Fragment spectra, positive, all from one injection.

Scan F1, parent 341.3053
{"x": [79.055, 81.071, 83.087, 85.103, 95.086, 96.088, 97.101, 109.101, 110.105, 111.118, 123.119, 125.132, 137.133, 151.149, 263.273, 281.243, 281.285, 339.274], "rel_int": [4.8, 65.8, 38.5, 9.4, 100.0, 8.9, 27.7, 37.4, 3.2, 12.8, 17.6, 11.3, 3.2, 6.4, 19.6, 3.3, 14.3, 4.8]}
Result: The ion is C21H41O3+. Confidence 0.99. Retention time: 6.1 min.
Annotated peaks: m/z 79.055 C6H7+; m/z 81.071 C6H9+; m/z 95.086 C7H11+; m/z 97.101 C7H13+; m/z 109.101 C8H13+; m/z 111.118 C8H15+; m/z 125.132 C9H17+; m/z 151.149 C11H19+; m/z 263.273 C19H35+ (C2H6O3 lost); m/z 281.285 C19H37O+ (C2H4O2 lost)

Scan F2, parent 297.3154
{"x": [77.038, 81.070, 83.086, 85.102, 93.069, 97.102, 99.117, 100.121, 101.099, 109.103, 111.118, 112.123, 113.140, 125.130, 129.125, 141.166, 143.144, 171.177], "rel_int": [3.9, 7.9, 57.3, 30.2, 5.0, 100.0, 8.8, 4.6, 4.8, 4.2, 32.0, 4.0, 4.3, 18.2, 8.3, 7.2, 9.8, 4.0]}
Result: The ion is C20H41O+. Confidence 0.98. Retention time: 6.3 min.
Annotated peaks: m/z 81.070 C6H9+; m/z 83.086 C6H11+; m/z 85.102 C6H13+; m/z 97.102 C7H13+; m/z 99.117 C7H15+; m/z 111.118 C8H15+; m/z 143.144 C9H19O+

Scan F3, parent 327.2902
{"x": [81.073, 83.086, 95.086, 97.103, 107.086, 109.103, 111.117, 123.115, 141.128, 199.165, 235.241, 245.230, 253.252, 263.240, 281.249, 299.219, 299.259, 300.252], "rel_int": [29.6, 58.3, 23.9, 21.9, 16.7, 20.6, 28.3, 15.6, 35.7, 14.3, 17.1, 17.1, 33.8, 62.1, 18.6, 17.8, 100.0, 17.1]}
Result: The ion is C20H39O3+. Confidence 0.97. Retention time: 6.4 min.
Annotated peaks: m/z 83.086 C6H11+; m/z 95.086 C7H11+; m/z 107.086 C8H11+; m/z 111.117 C8H15+; m/z 141.128 C9H17O+; m/z 235.241 C17H31+ (C3H8O3 lost); m/z 253.252 C17H33O+ (C3H6O2 lost); m/z 281.249 C18H33O2+ (C2H6O lost); m/z 299.259 C18H35O3+ (C2H4 lost)

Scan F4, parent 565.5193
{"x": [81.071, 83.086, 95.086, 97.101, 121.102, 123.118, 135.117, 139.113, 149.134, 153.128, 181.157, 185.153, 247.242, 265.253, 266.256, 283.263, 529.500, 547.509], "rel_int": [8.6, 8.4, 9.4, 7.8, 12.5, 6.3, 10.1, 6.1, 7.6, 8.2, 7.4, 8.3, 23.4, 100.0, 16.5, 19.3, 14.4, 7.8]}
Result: The ion is C36H69O4+. Likely class: Fatty Acyls. Confidence 1.00. Retention time: 6.7 min.
Annotated peaks: m/z 83.086 C6H11+; m/z 95.086 C7H11+; m/z 97.101 C7H13+; m/z 121.102 C9H13+; m/z 123.118 C9H15+; m/z 135.117 C10H15+; m/z 139.113 C9H15O+; m/z 153.128 C10H17O+; m/z 185.153 C11H21O2+; m/z 247.242 C18H31+; m/z 265.253 C18H33O+; m/z 283.263 C18H35O2+; m/z 529.500 C36H65O2+ (2 H2O lost); m/z 547.509 C36H67O3+ (H2O lost)

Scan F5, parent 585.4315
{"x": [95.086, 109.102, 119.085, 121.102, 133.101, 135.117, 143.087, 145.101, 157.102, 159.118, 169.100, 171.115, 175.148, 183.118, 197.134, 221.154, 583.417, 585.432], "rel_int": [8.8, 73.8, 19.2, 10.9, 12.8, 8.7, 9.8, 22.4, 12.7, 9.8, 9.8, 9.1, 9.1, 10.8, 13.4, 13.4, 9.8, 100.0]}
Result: Formula C40H56O3, ion [M+H]+. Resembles Antheraxanthin (CC(C=CC=C(C)C=CC12OC1(C)CC(O)CC2(C)C)=CC=CC=C(C)C=CC=C(C)C=CC1=C(C)CC(O)CC1(C)C) but not peak for peak; possibly an isomer. Retention time: 6.8 min.
Annotated peaks: m/z 95.086 C7H11+; m/z 109.102 C8H13+; m/z 119.085 C9H11+; m/z 121.102 C9H13+; m/z 133.101 C10H13+; m/z 135.117 C10H15+; m/z 145.101 C11H13+; m/z 157.102 C12H13+; m/z 159.118 C12H15+; m/z 175.148 C13H19+; m/z 183.118 C14H15+; m/z 197.134 C15H17+; m/z 221.154 C14H21O2+; m/z 585.432 precursor

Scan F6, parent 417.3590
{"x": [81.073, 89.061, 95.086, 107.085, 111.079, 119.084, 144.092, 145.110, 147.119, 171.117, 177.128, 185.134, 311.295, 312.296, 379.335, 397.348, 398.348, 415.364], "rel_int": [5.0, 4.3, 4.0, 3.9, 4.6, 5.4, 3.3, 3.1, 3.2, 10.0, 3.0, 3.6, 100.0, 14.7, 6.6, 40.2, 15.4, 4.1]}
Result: Ion C24H49O5+, likely [M+H]+ of C24H48O5; structure open. Likely class: Fatty Acyls. Confidence 0.95. Retention time: 6.8 min.
Candidates for C24H48O5 [M+H]+, with the chance of each: 2-[2-(2-hydroxyethoxy)ethoxy]ethyl octadecanoate, CCCCCCCCCCCCCCCCCC(=O)OCCOCCOCCO, p=0.49; 2-[2-(2-hydroxyethoxy)ethoxy]ethyl 16-methylheptadecanoate, CC(C)CCCCCCCCCCCCCCC(=O)OCCOCCOCCO, p=0.20; other, p=0.31
Annotated peaks: m/z 171.117 C13H15+; m/z 311.295 C20H39O2+

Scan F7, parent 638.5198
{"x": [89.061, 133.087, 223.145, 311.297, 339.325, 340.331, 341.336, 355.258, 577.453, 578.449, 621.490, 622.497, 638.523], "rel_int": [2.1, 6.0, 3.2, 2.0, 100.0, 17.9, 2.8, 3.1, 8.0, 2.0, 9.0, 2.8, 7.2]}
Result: Ion C34H72NO9+, likely [M+NH4]+ of C34H68O9; structure open. Confidence 0.95. Retention time: 7.0 min.
Candidates for C34H68O9 [M+NH4]+, with the chance of each: CCCCCCCCCCCCCCCCCCCC(=O)OCCOCCOCCOCCOCCOCCOCCO (in silico), p=0.18; CCCCCCCCC=CCCCCCCCCOCCOCCOCCOCCOCCOCCOCCOCCO, p=0.07; other, p=0.75
Annotated peaks: m/z 339.325 C22H43O2+; m/z 638.523 precursor

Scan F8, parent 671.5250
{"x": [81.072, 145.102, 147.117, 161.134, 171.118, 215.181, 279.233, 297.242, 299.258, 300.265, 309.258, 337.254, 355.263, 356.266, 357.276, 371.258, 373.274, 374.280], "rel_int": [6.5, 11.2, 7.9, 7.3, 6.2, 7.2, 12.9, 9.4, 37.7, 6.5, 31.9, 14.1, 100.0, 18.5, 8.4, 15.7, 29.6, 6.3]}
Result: Ion C42H71O6+, likely [M+H]+ of C42H70O6; structure open. Confidence 0.94. Retention time: 7.4 min.
Annotated peaks: m/z 145.102 C11H13+; m/z 147.117 C11H15+; m/z 161.134 C12H17+; m/z 171.118 C13H15+; m/z 279.233 C18H31O2+; m/z 297.242 C18H33O3+; m/z 299.258 C18H35O3+; m/z 309.258 C23H33+; m/z 337.254 C24H33O+; m/z 355.263 C24H35O2+; m/z 371.258 C24H35O3+; m/z 373.274 C24H37O3+

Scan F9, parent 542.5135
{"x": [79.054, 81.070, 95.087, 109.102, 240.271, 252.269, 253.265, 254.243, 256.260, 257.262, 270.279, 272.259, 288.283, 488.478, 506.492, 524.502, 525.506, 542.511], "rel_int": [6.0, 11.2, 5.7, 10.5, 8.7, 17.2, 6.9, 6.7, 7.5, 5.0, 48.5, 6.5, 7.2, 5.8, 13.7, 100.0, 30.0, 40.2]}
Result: Ion C33H68NO4+, likely [M+H]+ of C33H67NO4; structure open. Confidence 0.96. Retention time: 7.8 min.
Annotated peaks: m/z 79.054 C6H7+; m/z 81.070 C6H9+; m/z 95.087 C7H11+; m/z 109.102 C8H13+; m/z 252.269 C17H34N+; m/z 270.279 C17H36NO+; m/z 272.259 C16H34NO2+; m/z 506.492 C33H64NO2+ (2 H2O lost); m/z 524.502 C33H66NO3+ (H2O lost); m/z 542.511 precursor

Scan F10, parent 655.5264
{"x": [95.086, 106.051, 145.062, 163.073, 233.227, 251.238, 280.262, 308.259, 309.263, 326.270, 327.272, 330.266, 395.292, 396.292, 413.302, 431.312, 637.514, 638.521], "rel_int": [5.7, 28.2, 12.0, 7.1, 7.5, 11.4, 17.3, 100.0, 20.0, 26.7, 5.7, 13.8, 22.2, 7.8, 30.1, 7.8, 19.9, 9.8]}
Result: Ion C37H71N2O7+, likely [M+H]+ of C37H70N2O7; structure open. Confidence 0.99. Retention time: 7.9 min.
Candidates for C37H70N2O7 [M+H]+, with the chance of each: CC(C)CCCCCCCCCCCC(=O)OC(CCCCCCCCCCCC(C)C)CC(=O)NCC(=O)NC(CO)C(=O)O, p=0.45; NAGlySer 15:0/17:0, CCCCCCCCCCCCCCC(=O)OC(CCCCCCCC)CCCCCCCC(=O)NCC(=O)NC(CO)C(=O)O, p=0.07; other, p=0.48
Annotated peaks: m/z 95.086 C7H11+; m/z 106.051 C3H8NO3+; m/z 163.073 C5H11N2O4+; m/z 233.227 C17H29+; m/z 251.238 C17H31O+; m/z 308.259 C19H34NO2+; m/z 326.270 C19H36NO3+; m/z 330.266 C18H36NO4+; m/z 395.292 C22H39N2O4+; m/z 413.302 C22H41N2O5+; m/z 431.312 C22H43N2O6+; m/z 637.514 C37H69N2O6+ (H2O lost)

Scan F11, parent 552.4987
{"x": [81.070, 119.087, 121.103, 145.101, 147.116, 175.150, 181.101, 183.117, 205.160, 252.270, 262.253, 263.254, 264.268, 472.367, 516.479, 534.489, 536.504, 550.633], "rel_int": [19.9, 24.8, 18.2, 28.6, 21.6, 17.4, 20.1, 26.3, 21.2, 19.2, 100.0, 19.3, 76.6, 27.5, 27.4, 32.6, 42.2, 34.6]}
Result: The ion is C34H66NO4+. Confidence 0.96. Retention time: 7.9 min.
Annotated peaks: m/z 81.070 C6H9+; m/z 145.101 C11H13+; m/z 147.116 C11H15+; m/z 181.101 C14H13+; m/z 183.117 C14H15+; m/z 205.160 C14H21O+; m/z 252.270 C17H34N+; m/z 262.253 C18H32N+; m/z 264.268 C18H34N+; m/z 516.479 C34H62NO2+ (2 H2O lost); m/z 534.489 C34H64NO3+ (H2O lost)

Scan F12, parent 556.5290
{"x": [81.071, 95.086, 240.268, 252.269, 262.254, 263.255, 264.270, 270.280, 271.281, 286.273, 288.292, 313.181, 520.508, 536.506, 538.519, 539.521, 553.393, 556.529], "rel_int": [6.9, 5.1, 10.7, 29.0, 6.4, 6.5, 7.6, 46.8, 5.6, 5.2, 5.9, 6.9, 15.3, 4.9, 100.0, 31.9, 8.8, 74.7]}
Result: Ion C34H70NO4+, likely [M+H]+ of C34H69NO4; structure open. Confidence 0.96. Retention time: 8.0 min.
Annotated peaks: m/z 81.071 C6H9+; m/z 95.086 C7H11+; m/z 240.268 C16H34N+; m/z 252.269 C17H34N+; m/z 262.254 C18H32N+; m/z 264.270 C18H34N+; m/z 270.280 C17H36NO+; m/z 286.273 C17H36NO2+; m/z 520.508 C34H66NO2+ (2 H2O lost); m/z 538.519 C34H68NO3+ (H2O lost); m/z 556.529 precursor

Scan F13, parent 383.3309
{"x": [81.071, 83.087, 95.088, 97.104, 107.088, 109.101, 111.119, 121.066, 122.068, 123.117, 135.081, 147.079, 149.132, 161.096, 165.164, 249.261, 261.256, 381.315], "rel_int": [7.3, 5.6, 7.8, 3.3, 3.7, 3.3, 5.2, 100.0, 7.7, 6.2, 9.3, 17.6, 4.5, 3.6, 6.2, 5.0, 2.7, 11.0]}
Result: The ion is C27H43O+. Confidence 0.93. Retention time: 8.2 min.
Annotated peaks: m/z 81.071 C6H9+; m/z 121.066 C8H9O+; m/z 123.117 C9H15+; m/z 135.081 C9H11O+; m/z 165.164 C12H21+

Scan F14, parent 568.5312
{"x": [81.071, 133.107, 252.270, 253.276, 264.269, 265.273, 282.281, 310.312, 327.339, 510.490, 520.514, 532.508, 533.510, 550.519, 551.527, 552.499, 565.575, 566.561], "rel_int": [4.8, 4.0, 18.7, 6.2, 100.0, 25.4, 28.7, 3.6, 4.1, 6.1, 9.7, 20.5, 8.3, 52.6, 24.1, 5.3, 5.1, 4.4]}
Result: Ion C35H70NO4+, likely [M+H]+ of C35H69NO4; structure open. Confidence 0.98. Retention time: 8.2 min.
Annotated peaks: m/z 252.270 C17H34N+; m/z 264.269 C18H34N+; m/z 282.281 C18H36NO+; m/z 510.490 C32H64NO3+ (C3H6O lost); m/z 532.508 C35H66NO2+ (2 H2O lost); m/z 550.519 C35H68NO3+ (H2O lost); m/z 552.499 C34H66NO4+ (CH4 lost)

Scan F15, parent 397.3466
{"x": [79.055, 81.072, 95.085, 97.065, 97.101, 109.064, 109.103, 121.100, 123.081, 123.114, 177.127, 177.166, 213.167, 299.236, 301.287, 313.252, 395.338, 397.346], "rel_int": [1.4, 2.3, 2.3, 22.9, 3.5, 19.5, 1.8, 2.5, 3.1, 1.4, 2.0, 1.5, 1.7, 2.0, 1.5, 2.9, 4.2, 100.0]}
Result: Ion C28H45O+, likely [M+H]+ of C28H44O; structure open. Confidence 0.95. Retention time: 8.3 min.
Candidates for C28H44O [M+H]+, with the chance of each: Ergosta-4,24(28)-dien-3-one, C=C(CCC(C)C1CCC2C3CCC4=CC(=O)CCC4(C)C3CCC12C)C(C)C, p=0.30; CCC(C=CCC1CCC2C3CCC4=CC(=O)CCC4(C)C3CCC12C)C(C)C, p=0.04; other, p=0.66
Annotated peaks: m/z 95.085 C7H11+; m/z 97.065 C6H9O+; m/z 97.101 C7H13+; m/z 109.064 C7H9O+; m/z 123.081 C8H11O+; m/z 177.127 C12H17O+; m/z 299.236 C21H31O+ (C7H14 lost); m/z 313.252 C22H33O+ (C6H12 lost); m/z 397.346 precursor

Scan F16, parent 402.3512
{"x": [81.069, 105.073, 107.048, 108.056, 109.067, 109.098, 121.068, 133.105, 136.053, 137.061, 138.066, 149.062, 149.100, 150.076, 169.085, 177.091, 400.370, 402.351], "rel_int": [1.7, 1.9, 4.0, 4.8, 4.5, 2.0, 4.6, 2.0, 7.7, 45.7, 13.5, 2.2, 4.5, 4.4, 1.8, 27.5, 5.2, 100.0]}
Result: No annotation. Retention time: 8.4 min.

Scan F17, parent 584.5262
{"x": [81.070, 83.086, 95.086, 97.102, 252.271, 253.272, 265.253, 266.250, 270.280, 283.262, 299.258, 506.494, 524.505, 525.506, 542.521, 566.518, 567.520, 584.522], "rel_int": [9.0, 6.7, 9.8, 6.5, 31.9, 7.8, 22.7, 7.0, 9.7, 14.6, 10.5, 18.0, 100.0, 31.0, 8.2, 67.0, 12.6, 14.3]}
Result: Ion C35H70NO5+, likely [M+H]+ of C35H69NO5; structure open. Confidence 0.95. Retention time: 8.4 min.
Annotated peaks: m/z 81.070 C6H9+; m/z 83.086 C6H11+; m/z 95.086 C7H11+; m/z 97.102 C7H13+; m/z 265.253 C18H33O+; m/z 270.280 C17H36NO+; m/z 283.262 C18H35O2+; m/z 299.258 C18H35O3+; m/z 506.494 C33H64NO2+ (C2H6O3 lost); m/z 524.505 C33H66NO3+ (C2H4O2 lost); m/z 566.518 C35H68NO4+ (H2O lost); m/z 584.522 precursor

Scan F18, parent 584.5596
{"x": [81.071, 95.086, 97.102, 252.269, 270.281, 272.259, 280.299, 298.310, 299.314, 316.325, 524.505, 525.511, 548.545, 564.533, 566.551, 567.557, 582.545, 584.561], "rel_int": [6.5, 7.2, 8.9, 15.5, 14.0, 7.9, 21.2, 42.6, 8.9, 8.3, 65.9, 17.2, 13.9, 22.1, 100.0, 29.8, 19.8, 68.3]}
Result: [M+H]+ of Cer 36:0;O3, C36H73NO4. Confidence 0.91. Retention time: 8.6 min.
Annotated peaks: m/z 81.071 C6H9+; m/z 95.086 C7H11+; m/z 97.102 C7H13+; m/z 252.269 C17H34N+; m/z 270.281 C17H36NO+; m/z 272.259 C16H34NO2+; m/z 280.299 C19H38N+; m/z 298.310 C19H40NO+; m/z 524.505 C33H66NO3+ (C3H8O lost); m/z 566.551 C36H72NO3+ (H2O lost); m/z 584.561 precursor

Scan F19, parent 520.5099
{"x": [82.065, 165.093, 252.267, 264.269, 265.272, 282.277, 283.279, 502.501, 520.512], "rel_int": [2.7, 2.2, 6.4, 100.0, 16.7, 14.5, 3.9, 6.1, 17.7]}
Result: The ion is C34H66NO2+. Confidence 1.00. Retention time: 8.8 min.
Annotated peaks: m/z 264.269 C18H34N+; m/z 502.501 C34H64NO+ (H2O lost)

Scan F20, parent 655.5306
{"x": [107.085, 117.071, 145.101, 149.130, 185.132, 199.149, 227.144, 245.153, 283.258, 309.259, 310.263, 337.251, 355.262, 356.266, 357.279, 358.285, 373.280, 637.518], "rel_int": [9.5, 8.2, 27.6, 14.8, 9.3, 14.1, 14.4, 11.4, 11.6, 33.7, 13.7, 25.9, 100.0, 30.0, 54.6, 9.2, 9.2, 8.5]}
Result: Ion C42H71O5+, likely [M+H]+ of C42H70O5; structure open. Confidence 0.92. Retention time: 8.9 min.
Candidates for C42H70O5 [M+H]+, with the chance of each: 12-keto lithocholic acid-oleic acid, CCCCCCCCC=CCCCCCCCC(=O)OC1CCC2(C)C(CCC3C2CC(=O)C2(C)C(C(C)CCC(=O)O)CCC32)C1 (in silico), p=0.19; other, p=0.81
Annotated peaks: m/z 107.085 C8H11+; m/z 145.101 C11H13+; m/z 185.132 C14H17+; m/z 199.149 C15H19+; m/z 227.144 C16H19O+; m/z 245.153 C16H21O2+; m/z 309.259 C23H33+; m/z 355.262 C24H35O2+; m/z 357.279 C24H37O2+; m/z 637.518 C42H69O4+ (H2O lost)

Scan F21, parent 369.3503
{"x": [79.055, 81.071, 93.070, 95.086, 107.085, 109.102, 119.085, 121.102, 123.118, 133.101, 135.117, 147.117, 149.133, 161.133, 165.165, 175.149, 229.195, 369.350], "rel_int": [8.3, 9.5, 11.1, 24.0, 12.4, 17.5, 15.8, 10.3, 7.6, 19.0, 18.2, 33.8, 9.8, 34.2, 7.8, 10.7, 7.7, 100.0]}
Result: The ion is C27H45+. Confidence 1.00. Retention time: 9.1 min.
Annotated peaks: m/z 79.055 C6H7+; m/z 81.071 C6H9+; m/z 93.070 C7H9+; m/z 95.086 C7H11+; m/z 107.085 C8H11+; m/z 109.102 C8H13+; m/z 121.102 C9H13+; m/z 123.118 C9H15+; m/z 133.101 C10H13+; m/z 135.117 C10H15+; m/z 147.117 C11H15+; m/z 149.133 C11H17+; m/z 161.133 C12H17+; m/z 175.149 C13H19+; m/z 229.195 C17H25+; m/z 369.350 precursor

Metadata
Source: Homo sapiens
Mass spectrometer: maXis
Sample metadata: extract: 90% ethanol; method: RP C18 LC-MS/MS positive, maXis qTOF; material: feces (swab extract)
Dataset: AMG 500 antibiotics 09222016
MassIVE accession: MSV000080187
